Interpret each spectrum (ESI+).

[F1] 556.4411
73.0287; 0.20 [C3H5O2+]
89.0589; 1.00 [C4H9O2+]
100.9166; 0.19
133.0855; 0.84 [C6H13O3+]
177.1109; 0.47
213.2236; 0.18
239.1433; 0.19 [C17H19O+]
243.1476; 0.19
371.2288; 0.38 [C16H35O9+ (C12H27N lost)]
539.4201; 0.15
Call: Likely formula C28H58O9 ([M+NH4]+, ion C28H62NO9+). Class: Organooxygen compounds. Eluted at 4.8 min.
Candidates for C28H58O9 [M+NH4]+, with the chance of each: Octaethylene glycol monododecyl ether, CCCCCCCCCCCCOCCOCCOCCOCCOCCOCCOCCOCCO, p=0.50 | none of these, p=0.50

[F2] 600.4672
57.0690; 0.81 [C4H9+]
59.0492; 0.23 [C3H7O+]
60.0442; 0.27
71.0841; 0.26
87.0444; 0.29 [C4H7O2+]
89.0590; 1.00 [C4H9O2+]
161.0951; 0.35 [C11H13O+]
177.1259; 0.76
199.0978; 0.17
222.0764; 0.24
Call: Composition C30H66NO10+; not identified further. Eluted at 4.8 min.

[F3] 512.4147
71.0858; 0.15 [C5H11+]
83.0862; 0.23 [C6H11+]
89.0590; 0.82 [C4H9O2+]
99.1171; 0.13 [C7H15+]
117.0886; 0.14
133.0853; 1.00 [C6H13O3+]
153.0942; 0.14
179.1274; 0.16 [C8H19O4+]
327.2018; 0.22 [C14H31O8+ (C12H27N lost)]
475.1437; 0.14
Call: Likely formula C26H54O8 ([M+NH4]+, ion C26H58NO8+). Class: Organooxygen compounds. Eluted at 4.7 min.
Candidates for C26H54O8 [M+NH4]+, with the chance of each: Dodecylheptaglycol, CCCCCCCCCCCCOCCOCCOCCOCCOCCOCCOCCO, p=0.38 | none of these, p=0.62

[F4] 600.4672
57.0697; 0.30 [C4H9+]
67.0139; 0.07
71.0839; 0.15
73.0644; 0.22 [C4H9O+]
85.1009; 0.21 [C6H13+]
89.0594; 1.00 [C4H9O2+]
90.0625; 0.11
133.0848; 0.15
326.8553; 0.05
358.8357; 0.11
Call: [M+NH4]+ of C30H62O10: Polidocanol, CCCCCCCCCCCCOCCOCCOCCOCCOCCOCCOCCOCCOCCO, or an isomer much like it. Class: Organooxygen compounds. Eluted at 4.7 min.
Candidates for C30H62O10 [M+NH4]+, with the chance of each: Polidocanol, CCCCCCCCCCCCOCCOCCOCCOCCOCCOCCOCCOCCOCCO, p=0.90 | none of these, p=0.10

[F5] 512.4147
73.0655; 0.23 [C4H9O+]
85.1008; 0.34 [C6H13+]
89.0597; 1.00 [C4H9O2+]
99.1178; 0.20
133.0842; 0.52
134.0884; 0.23
135.0898; 0.25
177.1101; 0.53
327.1998; 0.57 [C14H31O8+ (C12H27N lost)]
328.2017; 0.19
Call: Composition C26H58NO8+; not identified further. Class: Organooxygen compounds. Eluted at 4.8 min.

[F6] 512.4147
57.0703; 0.39 [C4H9+]
71.0847; 0.35 [C5H11+]
72.0892; 0.12
73.0659; 0.25
85.1037; 0.17
88.0748; 0.26
89.0598; 1.00 [C4H9O2+]
90.0634; 0.16
131.0859; 0.19 [C10H11+]
285.1816; 0.05
Call: Composition C26H58NO8+; not identified further. Class: Organooxygen compounds. Eluted at 4.7 min.

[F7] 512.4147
57.0698; 0.64 [C4H9+]
73.0642; 0.18 [C4H9O+]
89.0594; 1.00 [C4H9O2+]
99.1171; 0.15 [C7H15+]
133.0864; 0.73 [C6H13O3+]
134.0881; 0.25
177.1112; 0.29 [C8H17O4+]
239.1526; 0.20 [C13H21NO3+•]
327.1998; 0.46 [C14H31O8+ (C12H27N lost)]
328.2043; 0.16
Call: Composition C26H58NO8+; not identified further. Class: Organooxygen compounds. Eluted at 5.2 min.

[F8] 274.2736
55.0412; 0.86
57.0700; 1.00 [C4H9+]
70.0644; 0.41 [C4H8N+]
84.9545; 0.42
143.0681; 0.99
143.1154; 0.03
Call: Composition C16H36NO2+; not identified further. Eluted at 4.6 min.
Candidates for C16H32O2 [M+NH4]+, with the chance of each: Hexyl decanoate, CCCCCCCCCC(=O)OCCCCCC, p=0.30 | Octyl octanoate, CCCCCCCCOC(=O)CCCCCCC, p=0.13 | 6-methylheptyl octanoate, CCCCCCCC(=O)OCCCCCC(C)C, p=0.04 | octyl 6-methylheptanoate, CCCCCCCCOC(=O)CCCCC(C)C, p=0.03 | none of these, p=0.50

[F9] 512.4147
57.0699; 0.38 [C4H9+]
71.0855; 0.38 [C5H11+]
74.0678; 0.09
85.1004; 0.11 [C6H13+]
86.1050; 0.17
87.0442; 0.11 [C4H7O2+]
89.0590; 1.00 [C4H9O2+]
103.0722; 0.05
133.0836; 0.02
Call: Likely formula C26H54O8 ([M+NH4]+, ion C26H58NO8+). Class: Organooxygen compounds. Eluted at 4.7 min.
Candidates for C26H54O8 [M+NH4]+, with the chance of each: Dodecylheptaglycol, CCCCCCCCCCCCOCCOCCOCCOCCOCCOCCOCCO, p=0.53 | none of these, p=0.47

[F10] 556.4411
59.0486; 0.13 [C3H7O+]
73.0289; 0.15 [C3H5O2+]
89.0594; 1.00 [C4H9O2+]
133.0853; 0.55 [C6H13O3+]
134.0862; 0.15
177.1105; 0.27
221.1397; 0.24 [C13H19NO2+•]
257.2469; 0.15 [C16H33O2+]
371.2255; 0.09 [C16H35O9+ (C12H27N lost)]
539.4145; 0.28 [C28H59O9+ (NH3 lost)]
Call: Composition C28H62NO9+; not identified further. Class: Organooxygen compounds. Eluted at 5.2 min.

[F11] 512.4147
57.0691; 0.22 [C4H9+]
71.0862; 0.25 [C5H11+]
85.1019; 0.05 [C6H13+]
87.0434; 0.08 [C4H7O2+]
89.0599; 1.00 [C4H9O2+]
109.1037; 0.07
133.0871; 0.10
134.0915; 0.10
168.0644; 0.17
374.1463; 0.17
Call: Likely formula C26H54O8 ([M+NH4]+, ion C26H58NO8+). Class: Organooxygen compounds. Eluted at 4.8 min.
Candidates for C26H54O8 [M+NH4]+, with the chance of each: Dodecylheptaglycol, CCCCCCCCCCCCOCCOCCOCCOCCOCCOCCOCCO, p=0.53 | none of these, p=0.47

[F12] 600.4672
57.0688; 0.22
69.0713; 0.22
71.0842; 0.39
73.0651; 0.41 [C4H9O+]
89.0596; 1.00 [C4H9O2+]
133.0860; 0.91 [C6H13O3+]
177.1105; 0.37
207.0983; 0.18
261.1459; 0.17
600.4628; 0.24 [C30H66NO10+ (precursor)]
Call: Composition C30H66NO10+; not identified further. Class: Organooxygen compounds. Eluted at 4.7 min.

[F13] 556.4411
57.0687; 0.31
71.0865; 0.29 [C5H11+]
89.0593; 1.00 [C4H9O2+]
99.1172; 0.30 [C7H15+]
133.0855; 0.36 [C6H13O3+]
177.1098; 0.26
371.2289; 0.37 [C16H35O9+ (C12H27N lost)]
372.2301; 0.22
539.4125; 0.31 [C28H59O9+ (NH3 lost)]
540.4174; 0.16
Call: Likely formula C28H58O9 ([M+NH4]+, ion C28H62NO9+). Class: Organooxygen compounds. Eluted at 4.7 min.
Candidates for C28H58O9 [M+NH4]+, with the chance of each: Octaethylene glycol monododecyl ether, CCCCCCCCCCCCOCCOCCOCCOCCOCCOCCOCCOCCO, p=0.50 | CCCCCCOCCOCCOCCOCCOCCOCCOCCOCCOCCCCCC, p=0.04 | none of these, p=0.46

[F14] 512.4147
55.0524; 0.09
57.0695; 0.63 [C4H9+]
58.0654; 0.27
71.0859; 0.51 [C5H11+]
83.0835; 0.13
85.1024; 0.07
89.0590; 1.00 [C4H9O2+]
89.1182; 0.04
133.0845; 0.26
419.7282; 0.11
Call: Composition C26H58NO8+; not identified further. Class: Organooxygen compounds. Eluted at 4.8 min.

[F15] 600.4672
55.0539; 0.64 [C4H7+]
57.0700; 1.00 [C4H9+]
71.0849; 0.87 [C5H11+]
82.0756; 0.16
87.0428; 0.42
89.0599; 0.16 [C4H9O2+]
90.0633; 0.84
112.1103; 0.71
177.1282; 0.87 [C12H17O+]
193.0473; 0.26
Call: [M+NH4]+ of C30H62O10: Polidocanol, CCCCCCCCCCCCOCCOCCOCCOCCOCCOCCOCCOCCOCCO, or an isomer much like it. Eluted at 4.6 min.
Candidates for C30H62O10 [M+NH4]+, with the chance of each: Polidocanol, CCCCCCCCCCCCOCCOCCOCCOCCOCCOCCOCCOCCOCCO, p=0.44 | CCCCCCCCCCCCC(O)COCCOCCOCCOCCOCCOCCOCCOCCO, p=0.05 | CCCCCCCCOCCOCCOCCOCCOCCOCCOCCOCCOCCOCCCC, p=0.03 | none of these, p=0.48

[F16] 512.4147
57.0690; 0.24 [C4H9+]
87.0437; 0.17 [C4H7O2+]
89.0597; 1.00 [C4H9O2+]
99.1174; 0.18 [C7H15+]
133.0848; 0.90
177.1106; 0.56
283.1735; 0.16 [C12H27O7+]
327.2014; 0.37 [C14H31O8+ (C12H27N lost)]
495.3852; 0.22
496.3816; 0.19 [C25H54NO8+ (CH4 lost)]
Call: Likely formula C26H54O8 ([M+NH4]+, ion C26H58NO8+). Class: Organooxygen compounds. Eluted at 5.1 min.
Candidates for C26H54O8 [M+NH4]+, with the chance of each: Dodecylheptaglycol, CCCCCCCCCCCCOCCOCCOCCOCCOCCOCCOCCO, p=0.30 | CCCCCCCCCCC(C)OCCOCCOCCOCCOCCOCCOCCO (in silico), p=0.05 | none of these, p=0.65

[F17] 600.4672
72.0873; 0.27
87.0443; 0.29 [C4H7O2+]
89.0594; 0.68 [C4H9O2+]
91.0741; 0.22
133.0851; 1.00 [C6H13O3+]
168.1058; 0.30
177.1111; 0.39 [C8H17O4+]
263.1640; 0.37 [C16H23O3+]
301.2705; 0.28
583.4370; 0.24
Call: Composition C30H66NO10+; not identified further. Class: Organooxygen compounds. Eluted at 4.8 min.

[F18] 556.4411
71.0863; 0.41 [C5H11+]
85.1003; 0.19 [C6H13+]
89.0596; 1.00 [C4H9O2+]
97.1012; 0.22 [C7H13+]
102.0668; 0.18
133.0856; 0.72 [C6H13O3+]
177.1109; 0.35
205.1395; 0.17
257.2466; 0.19 [C16H33O2+]
540.4131; 0.15 [C27H58NO9+ (CH4 lost)]
Call: Likely formula C28H58O9 ([M+NH4]+, ion C28H62NO9+). Class: Organooxygen compounds. Eluted at 5.1 min.
Candidates for C28H58O9 [M+NH4]+, with the chance of each: Octaethylene glycol monododecyl ether, CCCCCCCCCCCCOCCOCCOCCOCCOCCOCCOCCOCCO, p=0.50 | CCCCCCOCCOCCOCCOCCOCCOCCOCCOCCOCCCCCC, p=0.03 | none of these, p=0.47

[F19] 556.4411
57.0700; 0.70 [C4H9+]
71.0849; 0.97 [C5H11+]
85.1004; 0.29 [C6H13+]
89.0597; 1.00 [C4H9O2+]
97.1005; 0.40 [C7H13+]
148.1115; 0.42
240.2295; 0.14
352.8385; 0.76
352.8788; 0.04
435.1148; 0.38
Call: Composition C28H62NO9+; not identified further. Class: Organooxygen compounds. Eluted at 4.7 min.

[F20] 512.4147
71.0846; 0.38 [C5H11+]
87.0444; 0.16 [C4H7O2+]
89.0593; 1.00 [C4H9O2+]
100.1107; 0.13
133.0854; 0.61 [C6H13O3+]
151.0938; 0.12
177.1103; 0.19
302.2788; 0.09
327.2012; 0.09 [C14H31O8+ (C12H27N lost)]
455.3422; 0.08
Call: Composition C26H58NO8+; not identified further. Class: Organooxygen compounds. Eluted at 5.0 min.

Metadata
Organism or sample type: Tunicata
Mass spectrometer: 6545 Q-TOF LC/MS
Preparation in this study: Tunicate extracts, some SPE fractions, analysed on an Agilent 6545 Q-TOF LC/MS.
Study design: Tunicates (mainly Didemnum and Lissoclinum) were collected in 2018 and extracted for LC-MS/MS natural product profiling. The runs are specimen extracts, fractions and blanks.
Method: Agilent 6545 Q-TOF LC/MS
Material: tunicate
Title: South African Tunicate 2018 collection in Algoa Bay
